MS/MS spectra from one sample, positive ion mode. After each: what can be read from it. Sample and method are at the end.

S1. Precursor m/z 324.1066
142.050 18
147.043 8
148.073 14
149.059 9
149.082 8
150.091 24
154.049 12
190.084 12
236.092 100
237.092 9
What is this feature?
Composition C15H18NO7+; not identified further. Confidence 0.90. Observed at 2.1 min.
Annotated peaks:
  142.050 = C6H8NO3+ (loss of C9H10O4)
  149.059 = C9H9O2+ (loss of C6H9NO5)
  150.091 = C9H12NO+ (loss of C6H6O6)
  236.092 = C12H14NO4+ (loss of C3H4O3)

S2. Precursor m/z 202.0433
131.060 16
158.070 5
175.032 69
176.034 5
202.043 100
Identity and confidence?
[M+H]+, C10H7N3S, c1ccc2[nH]c(-c3cscn3)nc2c1, Thiabendazole [level 2]. Belongs to Organoheterocyclic compounds > Benzimidazoles. Observed at 2.8 min.
Annotated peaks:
  131.060 = C8H7N2+ (loss of C2HNS)
  175.032 = C9H7N2S+ (loss of HCN)
  202.043 = C10H8N3S+ precursor

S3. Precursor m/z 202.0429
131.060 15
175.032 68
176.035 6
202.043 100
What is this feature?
Putatively Thiabendazole (C10H7N3S, [M+H]+): c1ccc2[nH]c(-c3cscn3)nc2c1. Class: Organoheterocyclic compounds > Benzimidazoles. Observed at 2.8 min.
Annotated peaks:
  131.060 = C8H7N2+ (loss of C2HNS)
  175.032 = C9H7N2S+ (loss of HCN)
  202.043 = C10H8N3S+ precursor

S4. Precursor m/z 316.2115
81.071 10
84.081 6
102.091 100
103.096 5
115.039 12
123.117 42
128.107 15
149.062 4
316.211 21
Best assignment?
C16H30NO5+; most likely C16H29NO5 as [M+H]+. No structure assigned. Class: Fatty Acyls. Confidence 0.91. Observed at 3.0 min.
Annotated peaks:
  81.071 = C6H9+
  84.081 = C5H10N+
  102.091 = C5H12NO+
  115.039 = C5H7O3+
  123.117 = C9H15+ (loss of C7H15NO5)
  128.107 = C7H14NO+ (loss of C9H16O4)
  316.211 = C16H30NO5+ precursor
Candidates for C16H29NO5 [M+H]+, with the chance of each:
  COC(=O)CCC(=O)OCCN1C(C)(C)CC(O)CC1(C)C: 11%
  CC1(C)CC(OC(=O)CCCC(=O)O)CC(C)(C)N1CCO (in silico): 3%
  COC(=O)CCC(=O)OC1CC(C)(C)N(CCO)C(C)(C)C1 (in silico): 3%
  none of these: 83%

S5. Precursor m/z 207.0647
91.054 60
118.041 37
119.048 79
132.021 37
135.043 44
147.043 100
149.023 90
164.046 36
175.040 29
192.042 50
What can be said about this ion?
Composition C11H11O4+; not identified further. Class: Cinnamic acids and derivatives. Confidence 1.00. Observed at 3.1 min.
Annotated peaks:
  91.054 = C7H7+ (loss of C4H4O4)
  118.041 = C8H6O+•
  119.048 = C8H7O+ (loss of C3H4O3)
  135.043 = C8H7O2+ (loss of C3H4O2)
  147.043 = C9H7O2+ (loss of C2H4O2)
  149.023 = C8H5O3+ (loss of C3H6O)
  164.046 = C9H8O3+•
  192.042 = C10H8O4+•

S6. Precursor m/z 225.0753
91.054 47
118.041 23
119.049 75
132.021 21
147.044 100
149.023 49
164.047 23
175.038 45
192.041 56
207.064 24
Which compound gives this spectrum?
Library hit: Sinapic acid; C11H12O5; [M+H]+; COc1cc(C=CC(=O)O)cc(OC)c1O. Belongs to Cinnamic acids and derivatives. Observed at 3.1 min.
Annotated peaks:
  91.054 = C7H7+ benzyl/tropylium
  118.041 = C8H6O+•
  119.049 = C8H7O+ (loss of C3H6O4)
  147.044 = C9H7O2+ coumaroyl acylium
  149.023 = C8H5O3+ (loss of C3H8O2)
  164.047 = C9H8O3+•
  175.038 = C10H7O3+ (loss of CH6O2)
  192.041 = C10H8O4+•
  207.064 = C11H11O4+ (loss of H2O)

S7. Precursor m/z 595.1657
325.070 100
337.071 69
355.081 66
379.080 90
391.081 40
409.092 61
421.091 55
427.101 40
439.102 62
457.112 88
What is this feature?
[M+H]+ of Vicenin 2 (C27H30O15); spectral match. OC1C(c2c(O)c(C3OC(CO)C(O)C(O)C3O)c3oc(-c4ccc(O)cc4)cc(=O)c3c2O)OC(CO)C(O)C1O Could also be 5,7-dihydroxy-3-(4-hydroxyphenyl)-6,8-bis[3,4,5-trihydroxy-6-(hydroxymethyl)oxan-2-yl]chromen-4-one (O=c1c(-c2ccc(O)cc2)coc2c(C3OC(CO)C(O)C(O)C3O)c(O)c(C3OC(CO)C(O)C(O)C3O)c(O)c12). Belongs to Phenylpropanoids and polyketides > Flavonoids. Observed at 3.2 min.
Annotated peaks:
  325.070 = C18H13O6+
  337.071 = C19H13O6+
  355.081 = C19H15O7+
  427.101 = C22H19O9+ (loss of C5H12O6)
  457.112 = C23H21O10+ (loss of C4H10O5)

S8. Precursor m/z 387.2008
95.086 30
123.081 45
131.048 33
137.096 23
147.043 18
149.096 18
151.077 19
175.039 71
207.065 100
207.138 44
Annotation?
C19H31O8+; most likely C19H30O8 as [M+H]+. No structure assigned. Confidence 0.91. Observed at 3.2 min.
Annotated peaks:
  95.086 = C7H11+
  123.081 = C8H11O+
  131.048 = C9H7O+
  137.096 = C9H13O+
  149.096 = C10H13O+
  175.039 = C10H7O3+
  207.065 = C11H11O4+ (loss of C8H20O4)
  207.138 = C13H19O2+ (loss of C6H12O6)
Candidates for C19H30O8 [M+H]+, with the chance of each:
  CC1=C(C=CC(CO)OC2OC(CO)C(O)C(O)C2O)C(C)(C)CC(=O)C1: 20%
  none of these: 80%

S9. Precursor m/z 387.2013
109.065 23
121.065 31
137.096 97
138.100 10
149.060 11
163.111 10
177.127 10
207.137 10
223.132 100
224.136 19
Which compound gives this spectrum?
C19H31O8+; most likely C19H30O8 as [M+H]+. No structure assigned. Confidence 0.95. Observed at 3.4 min.
Annotated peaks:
  109.065 = C7H9O+
  121.065 = C8H9O+
  137.096 = C9H13O+
  149.060 = C9H9O2+
  163.111 = C11H15O+
  177.127 = C12H17O+
  207.137 = C13H19O2+ (loss of C6H12O6)
  223.132 = C13H19O3+ (loss of C6H12O5)
Candidates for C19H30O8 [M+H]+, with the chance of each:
  CC1=C(C=CC(CO)OC2OC(CO)C(O)C(O)C2O)C(C)(C)CC(=O)C1: 10%
  none of these: 90%

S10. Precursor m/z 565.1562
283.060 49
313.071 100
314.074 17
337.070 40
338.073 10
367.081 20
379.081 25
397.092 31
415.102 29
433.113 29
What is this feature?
C26H29O14+; most likely C26H28O14 as [M+H]+. No structure assigned. Confidence 0.95. Observed at 3.5 min.
Annotated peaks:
  283.060 = C16H11O5+
  313.071 = C17H13O6+
  337.070 = C19H13O6+
  367.081 = C20H15O7+ (loss of C6H14O7)
  397.092 = C21H17O8+ (loss of C5H12O6)
  415.102 = C21H19O9+ (loss of C5H10O5)
  433.113 = C21H21O10+ (loss of C5H8O4)
Candidates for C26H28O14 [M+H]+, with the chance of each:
  O=c1cc(-c2ccc(O)cc2)oc2c(C3OC(CO)C(O)C(O)C3OC3OCC(O)C(O)C3O)c(O)cc(O)c12: 34%
  Isovitexin 2''-O-arabinoside, O=c1cc(-c2ccc(O)cc2)oc2cc(O)c(C3OC(CO)C(O)C(O)C3OC3OCC(O)C(O)C3O)c(O)c12: 13%
  none of these: 53%

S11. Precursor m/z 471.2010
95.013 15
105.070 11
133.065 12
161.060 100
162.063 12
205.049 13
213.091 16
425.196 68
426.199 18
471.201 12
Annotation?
Formula C26H30O8, ion [M+H]+. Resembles Limonin (CC1(C)OC2CC(=O)OCC23C1CC(=O)C1(C)C3CCC2(C)C(c3ccoc3)OC(=O)C3OC321) but not peak for peak; possibly an isomer. (Prenol lipids). Observed at 3.6 min.
Annotated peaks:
  95.013 = C5H3O2+
  105.070 = C8H9+
  133.065 = C9H9O+
  161.060 = C10H9O2+
  205.049 = C11H9O4+
  213.091 = C14H13O2+
  425.196 = C25H29O6+ (loss of CH2O2)
  471.201 = C26H31O8+ precursor

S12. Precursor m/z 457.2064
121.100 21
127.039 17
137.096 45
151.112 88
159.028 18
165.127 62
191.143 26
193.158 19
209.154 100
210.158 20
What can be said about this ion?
C22H33O10+; most likely C22H32O10 as [M+H]+. No structure assigned. Class: Fatty Acyls. Confidence 0.94. Observed at 3.9 min.
Annotated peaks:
  127.039 = C6H7O3+
  137.096 = C9H13O+
  151.112 = C10H15O+
  159.028 = C6H7O5+
  165.127 = C11H17O+
  191.143 = C13H19O+
  193.158 = C13H21O+
  209.154 = C13H21O2+
Candidates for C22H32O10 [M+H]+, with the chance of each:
  CC1=CC(=O)CC(C)(C)C1C=CC(C)OC1OC(COC(=O)CC(=O)O)C(O)C(O)C1O (in silico): 15%
  none of these: 85%

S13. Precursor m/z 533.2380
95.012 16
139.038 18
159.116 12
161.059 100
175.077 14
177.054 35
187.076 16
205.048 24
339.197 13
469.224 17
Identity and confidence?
C28H37O10+; most likely C28H36O10 as [M+H]+. No structure assigned. Confidence 0.95. Observed at 3.9 min.
Annotated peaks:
  95.012 = C5H3O2+
  139.038 = C7H7O3+
  159.116 = C12H15+
  161.059 = C10H9O2+
  177.054 = C10H9O3+
  187.076 = C12H11O2+
Candidates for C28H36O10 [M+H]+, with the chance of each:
  Nomilinic acid, CC(=O)OC(CC(=O)O)C1(C)C(C(C)(C)O)CC(=O)C2(C)C1CCC1(C)C(c3ccoc3)OC(=O)C3OC312: 41%
  CC(=O)OC1CC(=O)OCC12C(C(C)(C)O)CC(O)C1(C)C2CCC2(C)C(c3ccoc3)OC(=O)C3OC321: 3%
  CC(=O)OC1CC2C(C)(C)OC(=O)CC(O)C2(C)C2C(O)CC3(C)C(c4ccoc4)OC(=O)C4OC43C12C: 3%
  CC(=O)OC1CC(=O)OC(C)(C)C2C(O)C(O)C3(C)C(CCC4(C)C(c5ccoc5)OC(=O)C5OC543)C12C (in silico): 3%
  CC(=O)OC(C)(C)C1C(=O)CC2(C)C(CCC3(C)C(c4ccoc4)OC(=O)C4OC432)C1(C)C(O)CC(=O)O: 3%
  none of these: 47%

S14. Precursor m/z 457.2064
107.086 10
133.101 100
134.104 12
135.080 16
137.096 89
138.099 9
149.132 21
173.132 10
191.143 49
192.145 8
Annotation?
Composition C22H33O10+; not identified further. Class: Fatty Acyls. Confidence 0.98. Observed at 4.0 min.
Annotated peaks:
  107.086 = C8H11+
  133.101 = C10H13+
  135.080 = C9H11O+
  137.096 = C9H13O+
  149.132 = C11H17+
  173.132 = C13H17+
  191.143 = C13H19O+

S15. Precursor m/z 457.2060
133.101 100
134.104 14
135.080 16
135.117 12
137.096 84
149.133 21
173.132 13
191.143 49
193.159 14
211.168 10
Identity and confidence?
Composition C22H33O10+; not identified further. Class: Fatty Acyls. Confidence 1.00. Observed at 4.0 min.
Annotated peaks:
  133.101 = C10H13+
  135.080 = C9H11O+
  135.117 = C10H15+
  137.096 = C9H13O+
  149.133 = C11H17+
  173.132 = C13H17+
  191.143 = C13H19O+
  193.159 = C13H21O+
  211.168 = C13H23O2+

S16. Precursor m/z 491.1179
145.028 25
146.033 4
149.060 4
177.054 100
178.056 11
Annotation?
Composition C23H23O12+; not identified further. Class: Cinnamic acids and derivatives. Confidence 0.98. Observed at 4.2 min.
Annotated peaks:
  145.028 = C9H5O2+
  149.060 = C9H9O2+
  177.054 = C10H9O3+

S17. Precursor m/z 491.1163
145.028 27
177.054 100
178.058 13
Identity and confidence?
Composition C23H23O12+; not identified further. Class: Cinnamic acids and derivatives. Confidence 0.98. Observed at 4.2 min.
Annotated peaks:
  145.028 = C9H5O2+
  177.054 = C10H9O3+

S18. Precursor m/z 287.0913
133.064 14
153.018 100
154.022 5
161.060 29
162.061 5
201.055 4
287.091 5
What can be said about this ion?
[M+H]+ of isosakuranetin (C16H14O5); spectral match. c1(O)cc(O)c2c(c1)OC(c1ccc(OC)cc1)CC2=O. Belongs to Phenylpropanoids and polyketides > Flavonoids. Observed at 4.2 min.
Annotated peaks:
  133.064 = C9H9O+ (loss of C7H6O4)
  153.018 = C7H5O4+ (loss of C9H10O)
  161.060 = C10H9O2+ (loss of C6H6O3)
  287.091 = C16H15O5+ precursor

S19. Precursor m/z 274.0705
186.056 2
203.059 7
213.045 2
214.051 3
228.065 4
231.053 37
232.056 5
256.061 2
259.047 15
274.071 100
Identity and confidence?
C14H12NO5+; most likely C14H11NO5 as [M+H]+. No structure assigned. Confidence 0.98. Observed at 4.3 min.
Annotated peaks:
  228.065 = C13H10NO3+ (loss of CH2O2)
  231.053 = C12H9NO4+•
  256.061 = C14H10NO4+ (loss of H2O)
  259.047 = C13H9NO5+•
  274.071 = C14H12NO5+ precursor

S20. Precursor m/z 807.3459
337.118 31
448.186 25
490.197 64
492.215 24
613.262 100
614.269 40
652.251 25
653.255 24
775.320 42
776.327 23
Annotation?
C41H51N4O13+; most likely C41H50N4O13 as [M+H]+. No structure assigned. Class: Tetrapyrroles and derivatives. Confidence 0.93. Observed at 4.4 min.
Annotated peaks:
  337.118 = C19H17N2O4+
  448.186 = C25H26N3O5+
  490.197 = C27H28N3O6+
  614.269 = C31H40N3O10+ (loss of C10H11NO3)
  653.255 = C33H39N3O11+•
  775.320 = C40H47N4O12+ (loss of CH4O)
  776.327 = C40H48N4O12+•
Candidates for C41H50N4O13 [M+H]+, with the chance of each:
  C=CC1=C(C)C(Cc2[nH]c(C3c4[nH]c(Cc5[nH]c(C=O)c(C)c5CCOC5OC(CO)C(O)C(O)C5O)c(C)c4C(=O)C3C(=O)OC)c(CCC(=O)O)c2C)NC1=O: 50%
  none of these: 50%

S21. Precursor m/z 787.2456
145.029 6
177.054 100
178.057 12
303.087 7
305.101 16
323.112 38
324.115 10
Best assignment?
Composition C38H43O18+; not identified further. Class: Flavonoids. Confidence 0.98. Observed at 4.6 min.
Annotated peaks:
  145.029 = C9H5O2+
  177.054 = C10H9O3+
  303.087 = C16H15O6+
  305.101 = C16H17O6+
  323.112 = C16H19O7+

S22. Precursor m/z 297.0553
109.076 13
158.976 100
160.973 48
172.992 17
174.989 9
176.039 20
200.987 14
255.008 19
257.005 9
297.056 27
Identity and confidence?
Level 2: imazalil | C14H14Cl2N2O | [M+H]+ | C=CCOC(Cn1ccnc1)c1ccc(Cl)cc1Cl. Class: Benzenoids > Benzene and substituted derivatives. Observed at 4.6 min.
Annotated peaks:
  109.076 = C6H9N2+ (loss of C8H6Cl2O)
  158.976 = C7H5Cl2+ (loss of C7H10N2O)
  172.992 = C8H7Cl2+ (loss of C6H8N2O)
  176.039 = C11H9Cl+•
  200.987 = C9H7Cl2O+ (loss of C5H8N2)
  255.008 = C11H9Cl2N2O+ (loss of C3H6)
  297.056 = C14H15Cl2N2O+ precursor

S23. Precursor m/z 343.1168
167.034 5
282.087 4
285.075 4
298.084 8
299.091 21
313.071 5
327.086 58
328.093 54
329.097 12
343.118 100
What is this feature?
5,7,3',4'-Tetramethoxyflavone, C19H18O6, [M+H]+, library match (level 2). SMILES COc1cc(OC)c2c(=O)cc(-c3ccc(OC)c(OC)c3)oc2c1. Compound class: Phenylpropanoids and polyketides / Flavonoids. Observed at 5.1 min.
Annotated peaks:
  167.034 = C8H7O4+ (loss of C11H12O2)
  298.084 = C17H14O5+•
  299.091 = C17H15O5+ (loss of C2H4O)
  313.071 = C17H13O6+ (loss of C2H6)
  327.086 = C18H15O6+ (loss of CH4)
  328.093 = C18H16O6+•
  343.118 = C19H19O6+ precursor

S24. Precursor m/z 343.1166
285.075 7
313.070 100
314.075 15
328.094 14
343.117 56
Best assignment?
Putatively 6-Demethoxytangeretin (C19H18O6, [M+H]+): COc1ccc(-c2cc(=O)c3c(OC)cc(OC)c(OC)c3o2)cc1. Class: Flavonoids. Observed at 5.2 min.
Annotated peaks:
  285.075 = C16H13O5+ (loss of C3H6O)
  313.070 = C17H13O6+ (loss of C2H6)
  328.094 = C18H16O6+•
  343.117 = C19H19O6+ precursor

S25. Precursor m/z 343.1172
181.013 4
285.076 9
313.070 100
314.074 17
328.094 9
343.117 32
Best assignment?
Putatively 6-Demethoxytangeretin (C19H18O6, [M+H]+): COc1ccc(-c2cc(=O)c3c(OC)cc(OC)c(OC)c3o2)cc1. Compound class: Flavonoids. Observed at 5.2 min.
Annotated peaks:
  181.013 = C8H5O5+ (loss of C11H14O)
  285.076 = C16H13O5+ (loss of C3H6O)
  313.070 = C17H13O6+ (loss of C2H6)
  343.117 = C19H19O6+ precursor

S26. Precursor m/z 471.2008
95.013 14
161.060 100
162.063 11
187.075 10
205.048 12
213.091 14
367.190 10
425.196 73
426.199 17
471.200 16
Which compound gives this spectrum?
[M+H]+ of C26H30O8. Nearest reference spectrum Limonin, CC1(C)OC2CC(=O)OCC23C1CC(=O)C1(C)C3CCC2(C)C(c3ccoc3)OC(=O)C3OC321; the fit is partial, so an isomer is as likely. (Prenol lipids). Observed at 5.2 min.
Annotated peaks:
  95.013 = C5H3O2+
  161.060 = C10H9O2+
  187.075 = C12H11O2+
  205.048 = C11H9O4+
  213.091 = C14H13O2+
  367.190 = C23H27O4+ (loss of C3H4O4)
  425.196 = C25H29O6+ (loss of CH2O2)
  471.200 = C26H31O8+ precursor

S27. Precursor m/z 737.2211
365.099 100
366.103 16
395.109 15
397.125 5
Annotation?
Level 4: C22H46N2O23P+. Observed at 5.2 min.
Annotated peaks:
  365.099 = C14H22O9P+

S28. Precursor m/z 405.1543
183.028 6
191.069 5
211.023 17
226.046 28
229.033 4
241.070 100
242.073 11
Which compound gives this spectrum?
C21H25O8+; most likely C21H24O8 as [M+H]+. No structure assigned. Confidence 0.99. Observed at 5.4 min.
Annotated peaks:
  183.028 = C8H7O5+
  191.069 = C11H11O3+
  211.023 = C9H7O6+ (loss of C12H18O2)
  226.046 = C10H10O6+•
  229.033 = C9H9O7+ (loss of C12H16O)
  241.070 = C11H13O6+ (loss of C10H12O2)
Candidates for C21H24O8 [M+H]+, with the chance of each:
  Citromitin, COc1ccc(C2CC(=O)c3c(OC)c(OC)c(OC)c(OC)c3O2)cc1OC: 36%
  COc1c(C)cc(C2CC(=O)c3c(OC)c(OC)c(OC)c(OC)c3O2)cc1O: 5%
  COc1ccc(C=CC(=O)c2c(O)c(OC)c(OC)c(OC)c2OC)cc1OC: 5%
  none of these: 54%

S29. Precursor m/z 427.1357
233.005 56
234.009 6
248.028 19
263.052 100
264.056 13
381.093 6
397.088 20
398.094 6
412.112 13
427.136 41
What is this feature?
C21H24NaO8+; most likely C21H24O8 as [M+Na]+. No structure assigned. Confidence 0.99. Observed at 5.4 min.
Annotated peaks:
  233.005 = C9H6NaO6+ (loss of C12H18O2)
  248.028 = C10H9NaO6+•
  263.052 = C11H12NaO6+ (loss of C10H12O2)
  381.093 = C19H18NaO7+ (loss of C2H6O)
  397.088 = C19H18NaO8+ (loss of C2H6)
  412.112 = C20H21NaO8+•
  427.136 = C21H24NaO8+ precursor
Candidates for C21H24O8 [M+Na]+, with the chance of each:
  Citromitin, COc1ccc(C2CC(=O)c3c(OC)c(OC)c(OC)c(OC)c3O2)cc1OC: 31%
  COc1c(C)cc(C2CC(=O)c3c(OC)c(OC)c(OC)c(OC)c3O2)cc1O: 4%
  none of these: 65%

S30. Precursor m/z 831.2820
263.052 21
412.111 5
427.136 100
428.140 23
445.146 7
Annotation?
Composition C42H48NaO16+; not identified further. Confidence 0.97. Observed at 5.4 min.
Annotated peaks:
  263.052 = C11H12NaO6+
  427.136 = C21H24NaO8+
  445.146 = C21H26NaO9+

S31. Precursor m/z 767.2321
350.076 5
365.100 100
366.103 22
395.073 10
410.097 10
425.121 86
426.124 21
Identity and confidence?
Composition C40H40NaO14+; not identified further. Confidence 0.96. Observed at 5.5 min.
Annotated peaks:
  365.100 = C19H18NaO6+
  395.073 = C19H16NaO8+
  410.097 = C20H19NaO8+•
  425.121 = C21H22NaO8+
Candidates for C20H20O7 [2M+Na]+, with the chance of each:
  Tangeritin, COc1ccc(-c2cc(=O)c3c(OC)c(OC)c(OC)c(OC)c3o2)cc1: 17%
  none of these: 83%

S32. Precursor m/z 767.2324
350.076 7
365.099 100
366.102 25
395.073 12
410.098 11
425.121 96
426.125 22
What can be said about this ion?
Composition C40H40NaO14+; not identified further. Confidence 0.96. Observed at 5.5 min.
Annotated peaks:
  365.099 = C19H18NaO6+
  395.073 = C19H16NaO8+
  425.121 = C21H22NaO8+
Candidates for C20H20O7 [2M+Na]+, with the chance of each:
  Tangeritin, COc1ccc(-c2cc(=O)c3c(OC)c(OC)c(OC)c(OC)c3o2)cc1: 17%
  none of these: 83%

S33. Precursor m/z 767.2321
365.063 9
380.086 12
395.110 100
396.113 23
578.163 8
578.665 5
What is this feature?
Composition C40H40NaO14+; not identified further. Class: Flavonoids. Confidence 1.00. Observed at 5.7 min.
Annotated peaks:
  365.063 = C18H14NaO7+
  380.086 = C19H17NaO7+•
  395.110 = C20H20NaO7+

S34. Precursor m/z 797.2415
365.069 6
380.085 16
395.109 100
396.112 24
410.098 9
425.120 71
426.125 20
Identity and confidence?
Not annotated. Observed at 5.8 min.

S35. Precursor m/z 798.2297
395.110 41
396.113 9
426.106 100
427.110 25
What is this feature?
Unknown. Observed at 5.9 min.

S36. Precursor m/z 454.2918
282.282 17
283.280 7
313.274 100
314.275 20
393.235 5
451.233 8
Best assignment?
Fragments are those of a lysophosphatidylethanolamine. Mass fits LPE 16:0, C21H44NO7P, as [M+H]+. Observed at 6.7 min.
Annotated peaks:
  313.274 = C19H37O3+ (loss of C2H8NO4P)

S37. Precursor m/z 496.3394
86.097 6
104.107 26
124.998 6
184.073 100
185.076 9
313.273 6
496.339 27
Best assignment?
Lipid: LPC 16:0 (C24H50NO7P, [M+H]+). Observed at 6.7 min.
Annotated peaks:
  86.097 = C5H12N+
  104.107 = C5H14NO+
  184.073 = C5H15NO4P+
  313.273 = C19H37O3+ (loss of C5H14NO4P)
  496.339 = C24H51NO7P+ precursor

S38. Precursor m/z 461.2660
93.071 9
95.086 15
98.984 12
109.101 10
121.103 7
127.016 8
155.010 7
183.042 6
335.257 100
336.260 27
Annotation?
C23H42O7P+; most likely C23H41O7P as [M+H]+. No structure assigned. Class: Glycerophospholipids. Confidence 1.00. Observed at 6.8 min.
Annotated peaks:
  93.071 = C7H9+
  95.086 = C7H11+
  98.984 = H4O4P+
  109.101 = C8H13+
  127.016 = C2H8O4P+
  155.010 = C3H8O5P+
  183.042 = C5H12O5P+
  335.257 = C21H35O3+ (loss of C2H7O4P)
Candidates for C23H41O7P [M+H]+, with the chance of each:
  CCC=CCC=CCC=CCCCCCCCC(=O)OCC(O)COP(=O)(O)OCC: 44%
  CCC=CCC=CCC=CCCCCCCCC(=O)OC(CO)COP(=O)(O)OCC (in silico): 4%
  none of these: 52%

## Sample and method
Source given for the study: food metagenome
Acquired on: maXis
Preparation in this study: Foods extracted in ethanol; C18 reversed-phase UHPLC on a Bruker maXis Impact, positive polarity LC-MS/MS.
Dose: 10x dilution
Method: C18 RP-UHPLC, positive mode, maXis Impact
Material: food
Extract: ethanol
Title: FOOD Project - Plate 1
